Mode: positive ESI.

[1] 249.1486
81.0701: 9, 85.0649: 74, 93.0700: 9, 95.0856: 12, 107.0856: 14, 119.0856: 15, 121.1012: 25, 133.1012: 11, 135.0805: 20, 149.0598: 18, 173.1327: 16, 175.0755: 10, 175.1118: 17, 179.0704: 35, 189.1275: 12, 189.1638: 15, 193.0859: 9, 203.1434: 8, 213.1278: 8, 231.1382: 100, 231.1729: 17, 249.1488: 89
C15H21O3+; most likely C15H20O3 as [M+H]+. No structure assigned. Estimated probability 0.88. Elutes at 9.8 min.
Assigned peaks: 81.0701 = C6H9+; 85.0649 = C5H9O+; 93.0700 = C7H9+; 95.0856 = C7H11+; 107.0856 = C8H11+; 119.0856 = C9H11+; 121.1012 = C9H13+; 133.1012 = C10H13+; 135.0805 = C9H11O+; 149.0598 = C9H9O2+; 173.1327 = C13H17+ (loss of C2H4O3); 175.0755 = C11H11O2+ (loss of C4H10O); 175.1118 = C12H15O+ (loss of C3H6O2); 179.0704 = C10H11O3+ (loss of C5H10); 189.1275 = C13H17O+ (loss of C2H4O2); 193.0859 = C11H13O3+ (loss of C4H8); 203.1434 = C14H19O+ (loss of CH2O2); 213.1278 = C15H17O+ (loss of 2 H2O); 231.1382 = C15H19O2+ (loss of H2O); 249.1488 = C15H21O3+ precursor

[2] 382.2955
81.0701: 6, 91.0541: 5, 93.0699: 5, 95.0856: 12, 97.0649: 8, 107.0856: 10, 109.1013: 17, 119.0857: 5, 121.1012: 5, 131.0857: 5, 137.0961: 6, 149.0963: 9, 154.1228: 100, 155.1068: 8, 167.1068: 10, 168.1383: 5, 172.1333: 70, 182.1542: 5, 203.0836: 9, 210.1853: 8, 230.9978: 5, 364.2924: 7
Composition C22H40NO4+; not identified further. Estimated probability 0.99. Elutes at 9.9 min.
Assigned peaks: 81.0701 = C6H9+; 91.0541 = C7H7+; 93.0699 = C7H9+; 95.0856 = C7H11+; 97.0649 = C6H9O+; 107.0856 = C8H11+; 109.1013 = C8H13+; 119.0857 = C9H11+; 121.1012 = C9H13+; 131.0857 = C10H11+; 137.0961 = C9H13O+; 149.0963 = C10H13O+; 154.1228 = C9H16NO+; 155.1068 = C9H15O2+; 167.1068 = C10H15O2+; 168.1383 = C10H18NO+; 172.1333 = C9H18NO2+; 182.1542 = C11H20NO+; 210.1853 = C13H24NO+

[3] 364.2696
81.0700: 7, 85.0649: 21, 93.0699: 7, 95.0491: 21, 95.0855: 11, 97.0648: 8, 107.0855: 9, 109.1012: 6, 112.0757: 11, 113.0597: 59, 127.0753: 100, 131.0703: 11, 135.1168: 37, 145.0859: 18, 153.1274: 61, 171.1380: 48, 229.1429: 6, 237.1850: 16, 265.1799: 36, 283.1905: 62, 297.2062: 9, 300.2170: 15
C18H38NO6+; most likely C18H34O6 as [M+NH4]+. No structure assigned. Estimated probability 0.98. Elutes at 9.9 min.
Assigned peaks: 81.0700 = C6H9+; 85.0649 = C5H9O+; 93.0699 = C7H9+; 95.0491 = C6H7O+; 95.0855 = C7H11+; 97.0648 = C6H9O+; 107.0855 = C8H11+; 109.1012 = C8H13+; 113.0597 = C6H9O2+; 127.0753 = C7H11O2+; 131.0703 = C6H11O3+; 135.1168 = C10H15+; 145.0859 = C7H13O3+; 153.1274 = C10H17O+; 171.1380 = C10H19O2+; 237.1850 = C15H25O2+; 265.1799 = C16H25O3+ (loss of C2H13NO3); 283.1905 = C16H27O4+ (loss of C2H11NO2); 297.2062 = C17H29O4+ (loss of CH9NO2); 300.2170 = C16H30NO4+ (loss of C2H8O2)

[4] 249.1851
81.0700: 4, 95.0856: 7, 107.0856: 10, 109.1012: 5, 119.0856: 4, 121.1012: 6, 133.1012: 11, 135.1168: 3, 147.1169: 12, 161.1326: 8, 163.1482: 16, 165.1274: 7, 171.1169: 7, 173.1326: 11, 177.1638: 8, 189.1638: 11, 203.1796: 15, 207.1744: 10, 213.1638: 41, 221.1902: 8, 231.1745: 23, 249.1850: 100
C16H25O2+; most likely C16H24O2 as [M+H]+. No structure assigned. Estimated probability 0.77. Elutes at 10.0 min.
Assigned peaks: 81.0700 = C6H9+; 95.0856 = C7H11+; 107.0856 = C8H11+; 109.1012 = C8H13+; 119.0856 = C9H11+; 121.1012 = C9H13+; 133.1012 = C10H13+; 135.1168 = C10H15+; 147.1169 = C11H15+; 161.1326 = C12H17+ (loss of C4H8O2); 163.1482 = C12H19+ (loss of C4H6O2); 165.1274 = C11H17O+ (loss of C5H8O); 171.1169 = C13H15+ (loss of C3H10O2); 173.1326 = C13H17+ (loss of C3H8O2); 177.1638 = C13H21+ (loss of C3H4O2); 189.1638 = C14H21+ (loss of C2H4O2); 203.1796 = C15H23+ (loss of CH2O2); 207.1744 = C14H23O+ (loss of C2H2O); 213.1638 = C16H21+ (loss of 2 H2O); 221.1902 = C15H25O+ (loss of CO); 231.1745 = C16H23O+ (loss of H2O); 249.1850 = C16H25O2+ precursor

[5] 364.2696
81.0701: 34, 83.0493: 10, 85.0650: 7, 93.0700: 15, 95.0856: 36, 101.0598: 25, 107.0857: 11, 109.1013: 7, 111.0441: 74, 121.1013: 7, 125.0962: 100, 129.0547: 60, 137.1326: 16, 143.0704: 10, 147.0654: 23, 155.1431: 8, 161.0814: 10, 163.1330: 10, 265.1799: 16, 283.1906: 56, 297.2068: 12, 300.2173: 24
Composition C18H38NO6+; not identified further. Likely class: Fatty Acyls. Estimated probability 0.98. Elutes at 10.0 min.
Assigned peaks: 81.0701 = C6H9+; 83.0493 = C5H7O+; 85.0650 = C5H9O+; 93.0700 = C7H9+; 95.0856 = C7H11+; 101.0598 = C5H9O2+; 107.0857 = C8H11+; 109.1013 = C8H13+; 111.0441 = C6H7O2+; 121.1013 = C9H13+; 125.0962 = C8H13O+; 129.0547 = C6H9O3+; 137.1326 = C10H17+; 143.0704 = C7H11O3+; 147.0654 = C6H11O4+; 155.1431 = C10H19O+; 161.0814 = C7H13O4+; 163.1330 = C8H19O3+; 265.1799 = C16H25O3+ (loss of C2H13NO3); 283.1906 = C16H27O4+ (loss of C2H11NO2); 297.2068 = C17H29O4+ (loss of CH9NO2); 300.2173 = C16H30NO4+ (loss of C2H8O2)

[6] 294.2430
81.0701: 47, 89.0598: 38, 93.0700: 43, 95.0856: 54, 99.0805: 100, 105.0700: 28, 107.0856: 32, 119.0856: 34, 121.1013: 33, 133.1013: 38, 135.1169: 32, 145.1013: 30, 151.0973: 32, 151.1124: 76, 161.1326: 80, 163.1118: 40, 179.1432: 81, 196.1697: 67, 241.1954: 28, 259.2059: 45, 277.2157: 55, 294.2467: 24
Composition C18H32NO2+; not identified further. Estimated probability 0.99. Elutes at 10.0 min.
Assigned peaks: 81.0701 = C6H9+; 93.0700 = C7H9+; 95.0856 = C7H11+; 99.0805 = C6H11O+; 105.0700 = C8H9+; 107.0856 = C8H11+; 119.0856 = C9H11+; 121.1013 = C9H13+; 133.1013 = C10H13+; 135.1169 = C10H15+; 145.1013 = C11H13+; 151.1124 = C10H15O+; 161.1326 = C12H17+; 163.1118 = C11H15O+; 179.1432 = C12H19O+; 196.1697 = C12H22NO+ (loss of C6H10O); 241.1954 = C18H25+ (loss of 2 H2O + NH3); 259.2059 = C18H27O+ (loss of H2O + NH3); 277.2157 = C18H29O2+ (loss of NH3)

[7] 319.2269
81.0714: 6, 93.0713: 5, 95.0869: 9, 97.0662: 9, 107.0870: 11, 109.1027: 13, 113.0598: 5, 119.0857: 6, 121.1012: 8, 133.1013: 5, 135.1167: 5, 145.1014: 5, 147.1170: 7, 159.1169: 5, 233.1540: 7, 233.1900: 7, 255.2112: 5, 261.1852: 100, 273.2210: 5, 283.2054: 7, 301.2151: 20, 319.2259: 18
Composition C20H31O3+; not identified further. Estimated probability 1.00. Elutes at 10.1 min.
Assigned peaks: 113.0598 = C6H9O2+; 119.0857 = C9H11+; 121.1012 = C9H13+; 133.1013 = C10H13+; 135.1167 = C10H15+; 145.1014 = C11H13+; 147.1170 = C11H15+; 159.1169 = C12H15+; 233.1540 = C15H21O2+ (loss of C5H10O); 233.1900 = C16H25O+ (loss of C4H6O2); 255.2112 = C19H27+ (loss of CH2O2 + H2O); 261.1852 = C17H25O2+ (loss of C3H6O); 273.2210 = C19H29O+ (loss of CH2O2); 283.2054 = C20H27O+ (loss of 2 H2O); 319.2259 = C20H31O3+ precursor

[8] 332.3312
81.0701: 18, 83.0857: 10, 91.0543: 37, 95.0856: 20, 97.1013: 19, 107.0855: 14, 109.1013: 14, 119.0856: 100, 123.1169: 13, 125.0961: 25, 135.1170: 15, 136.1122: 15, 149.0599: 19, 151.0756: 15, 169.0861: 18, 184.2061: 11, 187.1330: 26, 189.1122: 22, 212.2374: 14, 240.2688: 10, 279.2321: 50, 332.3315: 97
Composition C23H42N+; not identified further. Estimated probability 0.92. Elutes at 10.1 min.
Assigned peaks: 81.0701 = C6H9+; 83.0857 = C6H11+; 91.0543 = C7H7+; 95.0856 = C7H11+; 97.1013 = C7H13+; 107.0855 = C8H11+; 109.1013 = C8H13+; 119.0856 = C9H11+; 123.1169 = C9H15+; 135.1170 = C10H15+; 136.1122 = C9H14N+; 184.2061 = C12H26N+; 212.2374 = C14H30N+; 240.2688 = C16H34N+ (loss of C7H8); 332.3315 = C23H42N+ precursor

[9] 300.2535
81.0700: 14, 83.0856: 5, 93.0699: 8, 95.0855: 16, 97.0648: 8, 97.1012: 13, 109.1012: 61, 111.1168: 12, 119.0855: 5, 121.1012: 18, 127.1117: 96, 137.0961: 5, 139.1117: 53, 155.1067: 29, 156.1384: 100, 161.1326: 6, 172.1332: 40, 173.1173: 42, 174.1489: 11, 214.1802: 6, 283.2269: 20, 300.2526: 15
Composition C17H34NO3+; not identified further. Estimated probability 0.99. Elutes at 10.1 min.
Assigned peaks: 81.0700 = C6H9+; 83.0856 = C6H11+; 93.0699 = C7H9+; 95.0855 = C7H11+; 97.0648 = C6H9O+; 97.1012 = C7H13+; 109.1012 = C8H13+; 111.1168 = C8H15+; 119.0855 = C9H11+; 121.1012 = C9H13+; 127.1117 = C8H15O+; 137.0961 = C9H13O+; 139.1117 = C9H15O+; 155.1067 = C9H15O2+; 156.1384 = C9H18NO+; 161.1326 = C12H17+; 172.1332 = C9H18NO2+; 173.1173 = C9H17O3+; 174.1489 = C9H20NO2+; 214.1802 = C12H24NO2+ (loss of C5H10O); 283.2269 = C17H31O3+ (loss of NH3); 300.2526 = C17H34NO3+ precursor

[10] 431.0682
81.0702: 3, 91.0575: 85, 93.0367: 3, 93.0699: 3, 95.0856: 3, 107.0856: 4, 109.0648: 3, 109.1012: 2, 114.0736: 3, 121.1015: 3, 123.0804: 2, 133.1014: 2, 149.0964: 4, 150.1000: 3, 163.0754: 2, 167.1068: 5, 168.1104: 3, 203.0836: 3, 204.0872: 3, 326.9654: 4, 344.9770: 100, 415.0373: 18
Unknown. Elutes at 10.2 min.

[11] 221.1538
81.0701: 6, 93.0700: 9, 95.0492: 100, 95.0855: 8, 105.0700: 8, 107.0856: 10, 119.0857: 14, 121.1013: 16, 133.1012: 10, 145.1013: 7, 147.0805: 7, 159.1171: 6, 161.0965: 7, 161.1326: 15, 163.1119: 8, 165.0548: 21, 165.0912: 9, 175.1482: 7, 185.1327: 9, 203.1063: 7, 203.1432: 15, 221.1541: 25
Composition C14H21O2+; not identified further. Estimated probability 1.00. Elutes at 10.3 min.
Assigned peaks: 81.0701 = C6H9+; 93.0700 = C7H9+; 95.0492 = C6H7O+; 95.0855 = C7H11+; 105.0700 = C8H9+; 107.0856 = C8H11+; 119.0857 = C9H11+; 121.1013 = C9H13+; 133.1012 = C10H13+ (loss of C4H8O2); 145.1013 = C11H13+ (loss of C3H8O2); 147.0805 = C10H11O+ (loss of C4H10O); 159.1171 = C12H15+ (loss of C2H6O2); 161.0965 = C11H13O+ (loss of C3H8O); 161.1326 = C12H17+ (loss of C2H4O2); 163.1119 = C11H15O+ (loss of C3H6O); 165.0912 = C10H13O2+ (loss of C4H8); 175.1482 = C13H19+ (loss of CH2O2); 185.1327 = C14H17+ (loss of 2 H2O); 203.1432 = C14H19O+ (loss of H2O); 221.1541 = C14H21O2+ precursor

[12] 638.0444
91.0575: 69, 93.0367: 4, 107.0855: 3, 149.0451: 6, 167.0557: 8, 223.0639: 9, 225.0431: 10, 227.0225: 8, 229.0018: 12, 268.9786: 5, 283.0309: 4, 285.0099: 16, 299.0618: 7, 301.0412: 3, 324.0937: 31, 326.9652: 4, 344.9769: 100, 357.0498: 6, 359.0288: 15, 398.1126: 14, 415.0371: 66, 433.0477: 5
Not annotated. Elutes at 10.3 min.

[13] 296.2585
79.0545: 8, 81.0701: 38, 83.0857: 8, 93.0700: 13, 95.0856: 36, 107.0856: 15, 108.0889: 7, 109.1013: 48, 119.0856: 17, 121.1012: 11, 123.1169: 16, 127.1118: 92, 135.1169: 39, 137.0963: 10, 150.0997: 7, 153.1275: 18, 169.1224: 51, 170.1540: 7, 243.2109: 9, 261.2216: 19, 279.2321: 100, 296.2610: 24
Composition C18H34NO2+; not identified further. Estimated probability 0.98. Elutes at 10.3 min.
Assigned peaks: 79.0545 = C6H7+; 81.0701 = C6H9+; 83.0857 = C6H11+; 93.0700 = C7H9+; 95.0856 = C7H11+; 107.0856 = C8H11+; 109.1013 = C8H13+; 119.0856 = C9H11+; 121.1012 = C9H13+; 123.1169 = C9H15+; 127.1118 = C8H15O+; 135.1169 = C10H15+; 137.0963 = C9H13O+; 153.1275 = C10H17O+; 169.1224 = C10H17O2+; 170.1540 = C10H20NO+; 243.2109 = C18H27+ (loss of 2 H2O + NH3); 261.2216 = C18H29O+ (loss of H2O + NH3); 279.2321 = C18H31O2+ (loss of NH3); 296.2610 = C18H34NO2+ precursor

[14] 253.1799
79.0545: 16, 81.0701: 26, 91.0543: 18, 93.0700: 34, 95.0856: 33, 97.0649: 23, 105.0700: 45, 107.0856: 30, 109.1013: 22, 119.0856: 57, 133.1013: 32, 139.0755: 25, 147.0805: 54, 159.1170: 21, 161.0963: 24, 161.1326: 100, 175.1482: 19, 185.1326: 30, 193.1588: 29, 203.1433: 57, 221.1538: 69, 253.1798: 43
C15H25O3+; most likely C15H24O3 as [M+H]+. No structure assigned. Estimated probability 0.75. Elutes at 10.3 min.
Assigned peaks: 79.0545 = C6H7+; 81.0701 = C6H9+; 91.0543 = C7H7+; 93.0700 = C7H9+; 95.0856 = C7H11+; 97.0649 = C6H9O+; 105.0700 = C8H9+; 107.0856 = C8H11+; 109.1013 = C8H13+; 119.0856 = C9H11+; 133.1013 = C10H13+; 139.0755 = C8H11O2+; 159.1170 = C12H15+ (loss of C3H10O3); 161.1326 = C12H17+ (loss of C3H8O3); 175.1482 = C13H19+ (loss of C2H6O3); 185.1326 = C14H17+ (loss of CH8O3); 193.1588 = C13H21O+ (loss of C2H4O2); 203.1433 = C14H19O+ (loss of CH6O2); 221.1538 = C14H21O2+ (loss of CH4O); 253.1798 = C15H25O3+ precursor

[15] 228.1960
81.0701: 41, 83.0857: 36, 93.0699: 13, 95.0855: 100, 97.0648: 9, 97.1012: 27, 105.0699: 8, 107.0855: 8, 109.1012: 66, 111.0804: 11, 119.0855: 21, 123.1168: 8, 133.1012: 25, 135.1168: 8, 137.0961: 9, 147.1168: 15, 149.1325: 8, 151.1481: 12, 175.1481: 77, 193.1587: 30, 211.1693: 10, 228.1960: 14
Composition C13H26NO2+; not identified further. Likely class: Fatty Acyls. Estimated probability 1.00. Elutes at 10.3 min.
Assigned peaks: 81.0701 = C6H9+; 83.0857 = C6H11+; 93.0699 = C7H9+; 95.0855 = C7H11+; 97.0648 = C6H9O+; 97.1012 = C7H13+; 105.0699 = C8H9+; 107.0855 = C8H11+; 109.1012 = C8H13+; 111.0804 = C7H11O+; 119.0855 = C9H11+; 123.1168 = C9H15+; 133.1012 = C10H13+ (loss of C3H13NO2); 135.1168 = C10H15+ (loss of C3H11NO2); 147.1168 = C11H15+ (loss of C2H11NO2); 149.1325 = C11H17+ (loss of C2H9NO2); 151.1481 = C11H19+ (loss of C2H7NO2); 175.1481 = C13H19+ (loss of 2 H2O + NH3); 193.1587 = C13H21O+ (loss of H2O + NH3); 211.1693 = C13H23O2+ (loss of NH3); 228.1960 = C13H26NO2+ precursor

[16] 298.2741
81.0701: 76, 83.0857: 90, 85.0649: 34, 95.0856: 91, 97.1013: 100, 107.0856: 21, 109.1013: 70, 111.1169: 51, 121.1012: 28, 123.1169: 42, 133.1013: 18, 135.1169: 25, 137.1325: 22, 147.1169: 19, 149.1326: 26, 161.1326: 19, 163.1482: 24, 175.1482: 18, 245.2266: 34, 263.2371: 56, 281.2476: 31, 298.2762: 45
Composition C18H36NO2+; not identified further. Likely class: Fatty Acyls. Estimated probability 1.00. Elutes at 10.4 min.
Assigned peaks: 81.0701 = C6H9+; 83.0857 = C6H11+; 85.0649 = C5H9O+; 95.0856 = C7H11+; 97.1013 = C7H13+; 107.0856 = C8H11+; 109.1013 = C8H13+; 111.1169 = C8H15+; 121.1012 = C9H13+; 123.1169 = C9H15+; 133.1013 = C10H13+; 135.1169 = C10H15+; 137.1325 = C10H17+; 147.1169 = C11H15+; 149.1326 = C11H17+; 161.1326 = C12H17+; 163.1482 = C12H19+; 245.2266 = C18H29+ (loss of 2 H2O + NH3); 263.2371 = C18H31O+ (loss of H2O + NH3); 281.2476 = C18H33O2+ (loss of NH3); 298.2762 = C18H36NO2+ precursor

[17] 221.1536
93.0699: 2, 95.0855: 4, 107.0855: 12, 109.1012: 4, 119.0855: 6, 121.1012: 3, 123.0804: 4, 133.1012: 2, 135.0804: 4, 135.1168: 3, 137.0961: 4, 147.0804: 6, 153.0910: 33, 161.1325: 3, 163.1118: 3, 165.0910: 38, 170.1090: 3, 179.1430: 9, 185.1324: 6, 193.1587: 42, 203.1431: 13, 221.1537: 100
Composition C14H21O2+; not identified further. Estimated probability 1.00. Elutes at 10.6 min.
Assigned peaks: 93.0699 = C7H9+; 95.0855 = C7H11+; 107.0855 = C8H11+; 109.1012 = C8H13+; 119.0855 = C9H11+; 121.1012 = C9H13+; 123.0804 = C8H11O+ (loss of C6H10O); 133.1012 = C10H13+ (loss of C4H8O2); 135.0804 = C9H11O+ (loss of C5H10O); 135.1168 = C10H15+ (loss of C4H6O2); 137.0961 = C9H13O+ (loss of C5H8O); 147.0804 = C10H11O+ (loss of C4H10O); 153.0910 = C9H13O2+ (loss of C5H8); 161.1325 = C12H17+ (loss of C2H4O2); 163.1118 = C11H15O+ (loss of C3H6O); 165.0910 = C10H13O2+ (loss of C4H8); 179.1430 = C12H19O+ (loss of C2H2O); 185.1324 = C14H17+ (loss of 2 H2O); 193.1587 = C13H21O+ (loss of CO); 203.1431 = C14H19O+ (loss of H2O); 221.1537 = C14H21O2+ precursor

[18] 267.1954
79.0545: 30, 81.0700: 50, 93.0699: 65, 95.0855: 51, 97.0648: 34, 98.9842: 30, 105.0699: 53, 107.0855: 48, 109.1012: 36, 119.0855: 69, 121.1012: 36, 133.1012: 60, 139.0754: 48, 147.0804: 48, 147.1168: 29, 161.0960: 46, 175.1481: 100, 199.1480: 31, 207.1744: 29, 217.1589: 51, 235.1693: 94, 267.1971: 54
Composition C16H27O3+; not identified further. Estimated probability 1.00. Elutes at 10.6 min.
Assigned peaks: 79.0545 = C6H7+; 81.0700 = C6H9+; 93.0699 = C7H9+; 95.0855 = C7H11+; 97.0648 = C6H9O+; 105.0699 = C8H9+; 107.0855 = C8H11+; 109.1012 = C8H13+; 119.0855 = C9H11+; 121.1012 = C9H13+; 133.1012 = C10H13+; 139.0754 = C8H11O2+; 147.1168 = C11H15+; 175.1481 = C13H19+ (loss of C3H8O3); 199.1480 = C15H19+ (loss of CH8O3); 207.1744 = C14H23O+ (loss of C2H4O2); 217.1589 = C15H21O+ (loss of CH6O2); 235.1693 = C15H23O2+ (loss of CH4O); 267.1971 = C16H27O3+ precursor

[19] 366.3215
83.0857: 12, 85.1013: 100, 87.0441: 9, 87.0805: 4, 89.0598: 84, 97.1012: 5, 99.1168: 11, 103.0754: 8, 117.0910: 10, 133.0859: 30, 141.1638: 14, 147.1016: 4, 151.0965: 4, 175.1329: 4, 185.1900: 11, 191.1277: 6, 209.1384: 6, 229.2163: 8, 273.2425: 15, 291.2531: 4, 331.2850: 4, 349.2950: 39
C19H44NO5+; most likely C19H40O5 as [M+NH4]+. No structure assigned. Estimated probability 0.99. Elutes at 10.7 min.
Assigned peaks: 83.0857 = C6H11+; 85.1013 = C6H13+; 87.0441 = C4H7O2+; 97.1012 = C7H13+; 99.1168 = C7H15+; 103.0754 = C5H11O2+; 117.0910 = C6H13O2+; 141.1638 = C10H21+; 185.1900 = C12H25O+; 191.1277 = C9H19O4+; 209.1384 = C9H21O5+; 273.2425 = C16H33O3+ (loss of C3H11NO2); 349.2950 = C19H41O5+ (loss of NH3)

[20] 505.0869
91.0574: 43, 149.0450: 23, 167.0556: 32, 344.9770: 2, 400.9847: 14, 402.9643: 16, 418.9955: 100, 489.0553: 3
Unassigned. Elutes at 10.7 min.

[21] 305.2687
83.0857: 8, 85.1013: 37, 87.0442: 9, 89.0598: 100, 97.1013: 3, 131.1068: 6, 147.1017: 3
C17H37O4+; most likely C17H36O4 as [M+H]+. No structure assigned. Likely class: Organooxygen compounds. Estimated probability 0.99. Elutes at 10.7 min.
Ranked candidates for C17H36O4 [M+H]+: CCCCCCCCCCOCCOCCOCC(C)O (in silico) (0.17); CCCCCCCCCCOCCOCCOCCCO (in silico) (0.03); other (0.80)
Assigned peaks: 83.0857 = C6H11+; 85.1013 = C6H13+; 87.0442 = C4H7O2+; 131.1068 = C7H15O2+

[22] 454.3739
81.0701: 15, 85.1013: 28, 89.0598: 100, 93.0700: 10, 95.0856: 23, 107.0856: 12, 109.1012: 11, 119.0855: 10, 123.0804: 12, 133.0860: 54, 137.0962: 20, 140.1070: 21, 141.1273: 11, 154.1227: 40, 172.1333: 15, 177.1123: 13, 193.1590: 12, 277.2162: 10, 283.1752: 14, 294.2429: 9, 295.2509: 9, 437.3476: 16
Composition C23H52NO7+; not identified further. Estimated probability 1.00. Elutes at 10.7 min.
Assigned peaks: 81.0701 = C6H9+; 85.1013 = C6H13+; 89.0598 = C4H9O2+; 93.0700 = C7H9+; 95.0856 = C7H11+; 107.0856 = C8H11+; 109.1012 = C8H13+; 119.0855 = C9H11+; 123.0804 = C8H11O+; 133.0860 = C6H13O3+; 137.0962 = C9H13O+; 141.1273 = C9H17O+; 154.1227 = C9H16NO+; 172.1333 = C9H18NO2+; 177.1123 = C8H17O4+; 193.1590 = C13H21O+; 283.1752 = C12H27O7+; 437.3476 = C23H49O7+ (loss of NH3)

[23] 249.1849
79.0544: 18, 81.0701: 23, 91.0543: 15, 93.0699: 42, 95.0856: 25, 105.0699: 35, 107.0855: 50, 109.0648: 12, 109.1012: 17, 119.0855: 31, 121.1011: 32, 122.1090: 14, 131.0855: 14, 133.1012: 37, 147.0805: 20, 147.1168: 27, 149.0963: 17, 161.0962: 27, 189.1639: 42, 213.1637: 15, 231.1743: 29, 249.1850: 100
Composition C16H25O2+; not identified further. Estimated probability 1.00. Elutes at 10.8 min.
Assigned peaks: 79.0544 = C6H7+; 81.0701 = C6H9+; 91.0543 = C7H7+; 93.0699 = C7H9+; 95.0856 = C7H11+; 105.0699 = C8H9+; 107.0855 = C8H11+; 109.0648 = C7H9O+; 109.1012 = C8H13+; 119.0855 = C9H11+; 121.1011 = C9H13+; 131.0855 = C10H11+; 133.1012 = C10H13+; 147.0805 = C10H11O+; 147.1168 = C11H15+; 149.0963 = C10H13O+; 161.0962 = C11H13O+ (loss of C5H12O); 189.1639 = C14H21+ (loss of C2H4O2); 213.1637 = C16H21+ (loss of 2 H2O); 231.1743 = C16H23O+ (loss of H2O); 249.1850 = C16H25O2+ precursor

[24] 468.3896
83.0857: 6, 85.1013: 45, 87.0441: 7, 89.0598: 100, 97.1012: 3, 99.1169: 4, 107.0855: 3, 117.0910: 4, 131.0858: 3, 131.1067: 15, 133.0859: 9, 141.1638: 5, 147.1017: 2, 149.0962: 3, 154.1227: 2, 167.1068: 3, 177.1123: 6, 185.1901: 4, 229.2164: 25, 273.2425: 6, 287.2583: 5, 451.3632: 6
C24H54NO7+; most likely C24H50O7 as [M+NH4]+. No structure assigned. Likely class: Organooxygen compounds. Estimated probability 0.99. Elutes at 10.8 min.
Assigned peaks: 83.0857 = C6H11+; 85.1013 = C6H13+; 87.0441 = C4H7O2+; 99.1169 = C7H15+; 117.0910 = C6H13O2+; 131.1067 = C7H15O2+; 141.1638 = C10H21+; 229.2164 = C14H29O2+; 451.3632 = C24H51O7+ (loss of NH3)

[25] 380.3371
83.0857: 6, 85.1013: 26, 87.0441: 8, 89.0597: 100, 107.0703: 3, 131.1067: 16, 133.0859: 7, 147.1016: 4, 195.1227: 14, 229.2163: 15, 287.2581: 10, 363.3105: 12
3,6,9,12-Tetraoxatetracosan-1-ol, CCCCCCCCCCCCOCCOCCOCCOCCO or a close isomer (C20H42O5, [M+NH4]+). Likely class: Organooxygen compounds. Estimated probability 0.92. Elutes at 10.9 min.
Ranked candidates for C20H42O5 [M+NH4]+: 3,6,9,12-Tetraoxatetracosan-1-ol, CCCCCCCCCCCCOCCOCCOCCOCCO (0.33); CCCCCCCCCCOCCOCCOCC(C)OCC(C)O (in silico) (0.07); other (0.60)
Assigned peaks: 83.0857 = C6H11+; 85.1013 = C6H13+; 87.0441 = C4H7O2+; 131.1067 = C7H15O2+; 195.1227 = C8H19O5+; 287.2581 = C17H35O3+ (loss of C3H11NO2); 363.3105 = C20H43O5+ (loss of NH3)

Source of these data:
Source given for the study: environmental samples
Instrument: Q Exactive
Study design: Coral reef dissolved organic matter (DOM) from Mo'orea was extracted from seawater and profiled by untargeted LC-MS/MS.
Material: seawater DOM (PPL extract)
Method: Q Exactive LC-MS/MS, PPL extract
Setting: coral reef, Mo'orea
Dataset: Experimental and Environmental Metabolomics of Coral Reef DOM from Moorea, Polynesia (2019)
